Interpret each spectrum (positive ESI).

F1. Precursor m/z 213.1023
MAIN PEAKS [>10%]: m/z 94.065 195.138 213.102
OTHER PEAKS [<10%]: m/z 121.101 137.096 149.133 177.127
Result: [M+H]+ of C13H12N2O: 1,3-Diphenylurea, O=C(Nc1ccccc1)Nc1ccccc1. (p = 1.00). tR 2.5 min.
Peak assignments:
213.102 = C13H13N2O+ precursor
94.065 = C6H8N+
Structure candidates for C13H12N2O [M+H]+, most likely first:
1,3-Diphenylurea, O=C(Nc1ccccc1)Nc1ccccc1: 1.00
not listed: 0.00

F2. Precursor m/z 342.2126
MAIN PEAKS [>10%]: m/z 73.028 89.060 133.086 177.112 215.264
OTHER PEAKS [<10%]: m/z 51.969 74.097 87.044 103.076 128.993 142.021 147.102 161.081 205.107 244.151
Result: Ion C14H32NO8+, likely [M+NH4]+ of C14H28O8; structure open. (p = 0.98). tR 2.5 min.
Peak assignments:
177.112 = C8H17O4+
147.102 = C7H15O3+
133.086 = C6H13O3+
103.076 = C5H11O2+
89.060 = C4H9O2+
87.044 = C4H7O2+
73.028 = C3H5O2+
Structure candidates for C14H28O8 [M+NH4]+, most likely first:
COCCOCCOCCOCCOCCOCCOC=O: 0.17
not listed: 0.83

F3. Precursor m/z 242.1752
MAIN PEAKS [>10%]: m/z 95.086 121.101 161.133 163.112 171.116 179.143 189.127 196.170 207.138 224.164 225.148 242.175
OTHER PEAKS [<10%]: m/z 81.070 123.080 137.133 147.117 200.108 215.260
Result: Composition C13H24NO3+; not identified further. (p = 0.99). tR 2.5 min.
Peak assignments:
242.175 = C13H24NO3+ precursor
225.148 = C13H21O3+ (NH3 lost)
224.164 = C13H22NO2+ (H2O lost)
207.138 = C13H19O2+ (H2O + NH3 lost)
196.170 = C12H22NO+ (CH2O2 lost)
189.127 = C13H17O+ (2 H2O + NH3 lost)
179.143 = C12H19O+ (CH5NO2 lost)
171.116 = C13H15+ (H9NO3 lost)
163.112 = C11H15O+ (C2H9NO2 lost)
161.133 = C12H17+ (CH7NO3 lost)
147.117 = C11H15+ (C2H9NO3 lost)
137.133 = C10H17+
123.080 = C8H11O+
121.101 = C9H13+
95.086 = C7H11+
81.070 = C6H9+

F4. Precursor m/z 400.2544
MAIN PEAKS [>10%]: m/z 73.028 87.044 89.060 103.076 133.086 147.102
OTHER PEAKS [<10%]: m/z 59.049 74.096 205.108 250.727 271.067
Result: Ion C17H38NO9+, likely [M+NH4]+ of C17H34O9; structure open. (p = 0.96). tR 2.5 min.
Peak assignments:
205.108 = C9H17O5+
147.102 = C7H15O3+
133.086 = C6H13O3+
103.076 = C5H11O2+
89.060 = C4H9O2+
87.044 = C4H7O2+
73.028 = C3H5O2+

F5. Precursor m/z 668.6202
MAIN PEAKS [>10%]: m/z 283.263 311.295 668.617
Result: Composition C41H82NO5+; not identified further. (p = 0.93). tR 2.5 min.
Peak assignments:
668.617 = C41H82NO5+ precursor
311.295 = C20H39O2+
283.263 = C18H35O2+

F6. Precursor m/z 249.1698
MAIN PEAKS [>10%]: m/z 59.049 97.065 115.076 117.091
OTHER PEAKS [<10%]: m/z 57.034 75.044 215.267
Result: Ion C12H25O5+, likely [M+H]+ of C12H24O5; structure open. Class: Organooxygen compounds. (p = 0.97). tR 2.6 min.
Peak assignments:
117.091 = C6H13O2+
115.076 = C6H11O2+
97.065 = C6H9O+
75.044 = C3H7O2+
59.049 = C3H7O+
57.034 = C3H5O+

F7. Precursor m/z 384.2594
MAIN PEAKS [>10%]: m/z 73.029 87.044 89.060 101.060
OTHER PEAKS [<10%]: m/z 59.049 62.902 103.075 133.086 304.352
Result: Ion C17H38NO8+, likely [M+NH4]+ of C17H34O8; structure open. (p = 0.91). tR 2.6 min.
Peak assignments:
133.086 = C6H13O3+
103.075 = C5H11O2+
101.060 = C5H9O2+
89.060 = C4H9O2+
87.044 = C4H7O2+
73.029 = C3H5O2+
59.049 = C3H7O+
Structure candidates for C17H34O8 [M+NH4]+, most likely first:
CCOCCOCCOCCOCCOCCOCCC(=O)OCC: 0.06
CC(=O)OCCOCCOCCOCCOCCOCCOC(C)C: 0.05
not listed: 0.89

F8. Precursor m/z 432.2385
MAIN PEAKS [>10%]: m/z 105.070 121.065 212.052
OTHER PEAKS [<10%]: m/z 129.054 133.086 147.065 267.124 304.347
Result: Ion C24H34NO6+, likely [M+NH4]+ of C24H30O6; structure open. (p = 0.95). tR 2.6 min.
Peak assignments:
147.065 = C6H11O4+
129.054 = C6H9O3+
121.065 = C8H9O+
105.070 = C8H9+

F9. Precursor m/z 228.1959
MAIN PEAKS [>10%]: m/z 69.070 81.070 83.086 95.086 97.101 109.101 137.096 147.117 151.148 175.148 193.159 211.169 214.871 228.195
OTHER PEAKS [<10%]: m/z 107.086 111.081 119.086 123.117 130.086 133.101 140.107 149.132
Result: Composition C13H26NO2+; not identified further. Class: Fatty Acyls. (p = 1.00). tR 2.6 min.
Peak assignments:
228.195 = C13H26NO2+ precursor
211.169 = C13H23O2+ (NH3 lost)
193.159 = C13H21O+ (H2O + NH3 lost)
175.148 = C13H19+ (2 H2O + NH3 lost)
151.148 = C11H19+ (C2H7NO2 lost)
149.132 = C11H17+ (C2H9NO2 lost)
147.117 = C11H15+ (C2H11NO2 lost)
140.107 = C8H14NO+ (C5H12O lost)
133.101 = C10H13+ (C3H13NO2 lost)
130.086 = C6H12NO2+ (C7H14 lost)
123.117 = C9H15+
119.086 = C9H11+
111.081 = C7H11O+
109.101 = C8H13+
107.086 = C8H11+
97.101 = C7H13+
95.086 = C7H11+
83.086 = C6H11+
81.070 = C6H9+
69.070 = C5H9+

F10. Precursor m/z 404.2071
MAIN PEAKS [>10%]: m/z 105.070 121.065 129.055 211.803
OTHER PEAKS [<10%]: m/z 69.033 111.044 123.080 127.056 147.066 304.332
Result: Ion C22H30NO6+, likely [M+NH4]+ of C22H26O6; structure open. (p = 0.94). tR 2.6 min.
Peak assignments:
147.066 = C6H11O4+
129.055 = C6H9O3+
121.065 = C8H9O+
105.070 = C8H9+
69.033 = C4H5O+
Structure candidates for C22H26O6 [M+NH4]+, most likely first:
Cc1ccc(C2OC3COC(c4ccc(C)cc4)OC3C(C(O)CO)O2)cc1: 0.47
Cc1ccc(C2OCC(C(O)C(O)C3COC(c4ccc(C)cc4)O3)O2)cc1: 0.09
Cc1ccccc1C1OC2COC(c3ccccc3C)OC2C(C(O)CO)O1: 0.04
Cc1ccc(C2OCC(C3OC(c4ccc(C)cc4)OC3C(O)CO)O2)cc1: 0.03
not listed: 0.37

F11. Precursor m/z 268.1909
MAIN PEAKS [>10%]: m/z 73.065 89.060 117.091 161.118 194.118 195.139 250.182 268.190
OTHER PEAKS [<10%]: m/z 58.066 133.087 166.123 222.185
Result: Composition C15H26NO3+; not identified further. (p = 0.99). tR 2.6 min.
Peak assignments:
268.190 = C15H26NO3+ precursor
250.182 = C15H24NO2+ (H2O lost)
222.185 = C14H24NO+ (CH2O2 lost)
195.139 = C12H19O2+ (C3H7NO lost)
194.118 = C11H16NO2+ (C4H10O lost)
161.118 = C8H17O3+
117.091 = C6H13O2+
73.065 = C4H9O+
58.066 = C3H8N+

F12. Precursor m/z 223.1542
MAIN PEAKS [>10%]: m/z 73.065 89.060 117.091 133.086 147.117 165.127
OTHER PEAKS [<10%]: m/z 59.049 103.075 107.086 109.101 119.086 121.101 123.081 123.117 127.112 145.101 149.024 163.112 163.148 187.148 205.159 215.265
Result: Ion C10H23O5+, likely [M+H]+ of C10H22O5; structure open. (p = 1.00). tR 2.6 min.
Peak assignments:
133.086 = C6H13O3+ (C4H10O2 lost)
127.112 = C8H15O+ (C2H8O4 lost)
123.081 = C8H11O+
121.101 = C9H13+
117.091 = C6H13O2+
109.101 = C8H13+
107.086 = C8H11+
103.075 = C5H11O2+
89.060 = C4H9O2+
73.065 = C4H9O+
59.049 = C3H7O+
Structure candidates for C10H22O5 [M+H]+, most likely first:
3,6,9,12-Tetraoxatetradecan-1-ol, CCOCCOCCOCCOCCO: 0.32
not listed: 0.68

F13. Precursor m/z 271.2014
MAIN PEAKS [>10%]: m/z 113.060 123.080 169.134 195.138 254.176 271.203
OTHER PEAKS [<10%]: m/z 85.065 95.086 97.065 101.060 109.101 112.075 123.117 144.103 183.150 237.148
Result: Ion formula probably C14H27N2O3+. (p = 0.65). tR 2.6 min.
Peak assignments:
271.203 = C14H27N2O3+ precursor
254.176 = C14H24NO3+ (NH3 lost)
195.138 = C12H19O2+ (C2H8N2O lost)
183.150 = C10H19N2O+ (C4H8O2 lost)
169.134 = C9H17N2O+
144.103 = C7H14NO2+
123.117 = C9H15+
123.080 = C8H11O+
113.060 = C6H9O2+
112.075 = C6H10NO+
109.101 = C8H13+
101.060 = C5H9O2+
97.065 = C6H9O+
95.086 = C7H11+
85.065 = C5H9O+

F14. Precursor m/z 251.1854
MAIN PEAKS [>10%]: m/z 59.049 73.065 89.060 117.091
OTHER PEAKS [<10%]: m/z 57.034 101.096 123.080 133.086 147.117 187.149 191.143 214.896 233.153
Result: Ion C12H27O5+, likely [M+H]+ of C12H26O5; structure open. Class: Organooxygen compounds. (p = 0.93). tR 2.6 min.
Peak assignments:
147.117 = C11H15+
133.086 = C6H13O3+
123.080 = C8H11O+
117.091 = C6H13O2+
101.096 = C6H13O+
89.060 = C4H9O2+
73.065 = C4H9O+
59.049 = C3H7O+
57.034 = C3H5O+
Structure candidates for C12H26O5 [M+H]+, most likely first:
Tetrapropylene glycol, CC(O)COC(C)COC(C)COC(C)CO: 0.48
CC(O)COCC(C)OC(C)COCC(C)O: 0.05
1-[2-[2-(2-hydroxypropoxy)propoxy]propoxy]propan-2-ol, CC(O)COCC(C)OCC(C)OCC(C)O: 0.04
CC(O)COC(C)COCC(C)OCC(C)O: 0.04
not listed: 0.39

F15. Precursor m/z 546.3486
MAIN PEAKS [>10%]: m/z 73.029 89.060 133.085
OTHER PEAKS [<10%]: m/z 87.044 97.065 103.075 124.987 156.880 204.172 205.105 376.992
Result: Ion C24H52NO12+, likely [M+NH4]+ of C24H48O12; structure open. (p = 0.93). tR 2.6 min.
Peak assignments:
133.085 = C6H13O3+
103.075 = C5H11O2+
97.065 = C6H9O+
89.060 = C4H9O2+
87.044 = C4H7O2+
73.029 = C3H5O2+
Structure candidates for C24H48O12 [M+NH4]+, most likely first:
CCOC(=O)CCOCCOCCOCCOCCOCCOCCOCCOCCOCCOC: 0.12
not listed: 0.88

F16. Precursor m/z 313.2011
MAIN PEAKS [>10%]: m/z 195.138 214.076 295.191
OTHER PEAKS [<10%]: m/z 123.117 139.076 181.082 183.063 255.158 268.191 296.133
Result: Ion formula probably C17H29O5+. (p = 0.80). tR 2.6 min.
Peak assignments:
295.191 = C17H27O4+ (H2O lost)
195.138 = C12H19O2+

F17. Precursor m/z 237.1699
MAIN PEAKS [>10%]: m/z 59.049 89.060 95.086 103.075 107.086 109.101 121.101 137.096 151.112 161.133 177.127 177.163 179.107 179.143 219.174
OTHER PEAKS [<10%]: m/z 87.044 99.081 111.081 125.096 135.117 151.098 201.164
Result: Ion C11H25O5+, likely [M+H]+ of C11H24O5; structure open. Class: Organooxygen compounds. (p = 1.00). tR 2.7 min.
Peak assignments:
151.112 = C10H15O+ (CH10O4 lost)
137.096 = C9H13O+
135.117 = C10H15+
125.096 = C8H13O+
121.101 = C9H13+
111.081 = C7H11O+
109.101 = C8H13+
107.086 = C8H11+
103.075 = C5H11O2+
99.081 = C6H11O+
95.086 = C7H11+
89.060 = C4H9O2+
87.044 = C4H7O2+
59.049 = C3H7O+

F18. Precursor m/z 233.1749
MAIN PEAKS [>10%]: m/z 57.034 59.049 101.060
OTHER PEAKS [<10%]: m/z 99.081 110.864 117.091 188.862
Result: Composition C12H25O4+; not identified further. (p = 0.99). tR 2.7 min.
Peak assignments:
117.091 = C6H13O2+
101.060 = C5H9O2+
99.081 = C6H11O+
59.049 = C3H7O+
57.034 = C3H5O+
Structure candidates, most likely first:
C=CCOCC(C)OCC(C)OCC(C)O as [M+H]+: 0.15
Tetrapropylene glycol, CC(O)COC(C)COC(C)COC(C)CO as [M+H-H2O]+: 0.05
not listed: 0.80

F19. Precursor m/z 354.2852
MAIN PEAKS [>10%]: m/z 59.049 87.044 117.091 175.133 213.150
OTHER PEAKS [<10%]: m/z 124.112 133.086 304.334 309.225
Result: Ion C17H40NO6+, likely [M+NH4]+ of C17H36O6; structure open. Class: Organooxygen compounds. (p = 0.94). tR 2.7 min.
Peak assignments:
175.133 = C9H19O3+
133.086 = C6H13O3+
117.091 = C6H13O2+
87.044 = C4H7O2+
59.049 = C3H7O+
Structure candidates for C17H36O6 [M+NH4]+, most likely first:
CCOC(C)COC(C)COC(C)COC(C)COC(C)CO: 0.21
CCOCC(C)OCC(C)OCC(C)OCC(C)OCC(C)O: 0.13
not listed: 0.66

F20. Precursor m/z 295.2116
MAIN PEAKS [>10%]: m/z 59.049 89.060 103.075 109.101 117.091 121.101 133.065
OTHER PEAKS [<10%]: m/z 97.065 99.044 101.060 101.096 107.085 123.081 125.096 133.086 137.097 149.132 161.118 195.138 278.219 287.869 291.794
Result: Ion C14H31O6+, likely [M+H]+ of C14H30O6; structure open. Class: Organooxygen compounds. (p = 0.97). tR 2.7 min.
Peak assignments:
195.138 = C12H19O2+
161.118 = C8H17O3+
149.132 = C11H17+
137.097 = C9H13O+
133.086 = C6H13O3+
133.065 = C9H9O+
125.096 = C8H13O+
123.081 = C8H11O+
121.101 = C9H13+
117.091 = C6H13O2+
109.101 = C8H13+
103.075 = C5H11O2+
101.096 = C6H13O+
101.060 = C5H9O2+
89.060 = C4H9O2+
59.049 = C3H7O+

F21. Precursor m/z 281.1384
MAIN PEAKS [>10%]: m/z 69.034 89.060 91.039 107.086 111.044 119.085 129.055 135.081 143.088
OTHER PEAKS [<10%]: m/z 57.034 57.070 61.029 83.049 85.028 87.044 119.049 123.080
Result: Composition C15H21O5+; not identified further. (p = 1.00). tR 2.7 min.
Peak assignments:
135.081 = C9H11O+
129.055 = C6H9O3+
123.080 = C8H11O+
119.085 = C9H11+
119.049 = C8H7O+
111.044 = C6H7O2+
107.086 = C8H11+
91.039 = C3H7O3+
89.060 = C4H9O2+
87.044 = C4H7O2+
85.028 = C4H5O2+
83.049 = C5H7O+
69.034 = C4H5O+
61.029 = C2H5O2+
57.070 = C4H9+
57.034 = C3H5O+
Structure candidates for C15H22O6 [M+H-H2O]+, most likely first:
Cc1ccc(C2OC(CO)C(O)C(C(O)CO)O2)cc1C: 0.27
Cc1ccc(C2OCC(O)C(C(O)C(O)CO)O2)cc1C: 0.09
Cc1ccc(C2OCC(O)C(C(O)C(O)CO)O2)c(C)c1: 0.07
not listed: 0.57

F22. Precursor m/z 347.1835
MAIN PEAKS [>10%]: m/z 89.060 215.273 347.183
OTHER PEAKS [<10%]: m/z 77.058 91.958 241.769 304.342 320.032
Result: No confident match or formula. tR 2.7 min.

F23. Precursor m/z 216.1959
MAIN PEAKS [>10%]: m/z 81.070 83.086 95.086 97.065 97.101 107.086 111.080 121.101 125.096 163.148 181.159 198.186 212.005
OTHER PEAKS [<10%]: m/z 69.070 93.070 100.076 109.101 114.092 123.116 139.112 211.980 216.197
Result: Composition C12H26NO2+; not identified further. (p = 1.00). tR 2.7 min.
Peak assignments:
216.197 = C12H26NO2+ precursor
198.186 = C12H24NO+ (H2O lost)
181.159 = C12H21O+ (H2O + NH3 lost)
163.148 = C12H19+ (2 H2O + NH3 lost)
139.112 = C9H15O+ (C3H11NO lost)
123.116 = C9H15+ (C3H11NO2 lost)
121.101 = C9H13+ (C3H13NO2 lost)
114.092 = C6H12NO+
111.080 = C7H11O+
109.101 = C8H13+
107.086 = C8H11+
100.076 = C5H10NO+
97.101 = C7H13+
97.065 = C6H9O+
95.086 = C7H11+
93.070 = C7H9+
83.086 = C6H11+
81.070 = C6H9+
69.070 = C5H9+

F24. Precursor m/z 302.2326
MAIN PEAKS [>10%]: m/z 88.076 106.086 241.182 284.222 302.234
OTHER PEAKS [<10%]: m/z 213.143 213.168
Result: Ion C16H32NO4+, likely [M+H]+ of C16H31NO4; structure open. (p = 0.98). tR 2.7 min.
Peak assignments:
302.234 = C16H32NO4+ precursor
284.222 = C16H30NO3+ (H2O lost)
106.086 = C4H12NO2+
88.076 = C4H10NO+

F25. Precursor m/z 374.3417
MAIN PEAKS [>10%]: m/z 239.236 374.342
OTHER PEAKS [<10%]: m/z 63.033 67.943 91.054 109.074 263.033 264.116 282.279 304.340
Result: Composition C25H44NO+; not identified further. (p = 0.98). tR 2.8 min.
Peak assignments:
374.342 = C25H44NO+ precursor
282.279 = C18H36NO+ (C7H8 lost)
239.236 = C16H31O+
91.054 = C7H7+
Structure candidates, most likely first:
n-benzyloctadecanamide, CCCCCCCCCCCCCCCCCC(=O)NCc1ccccc1 as [M+H]+: 0.08
4-benzyl-4-tetradecylmorpholin-4-ium, CCCCCCCCCCCCCC[N+]1(Cc2ccccc2)CCOCC1 as [M]+: 0.04
not listed: 0.88

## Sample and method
Organism or sample type: Komagataella phaffii
MS platform: Q Exactive HF
Study design: Lipidomics of the yeast Komagataella phaffii was used as a benchmark material to validate lipid class quantification. Six replicate data-dependent runs were acquired with two-dimensional HILIC and reverse-phase LC-MS/MS in positive ion mode. There are no experimental groups to compare.
This injection: material: yeast cells lipid extract; method: 2D HILIC-RP LC-MS/MS, positive mode, Q Exactive HF, data-dependent
Title: Komagataella phaffii lipids 2D RP HILIC
MassIVE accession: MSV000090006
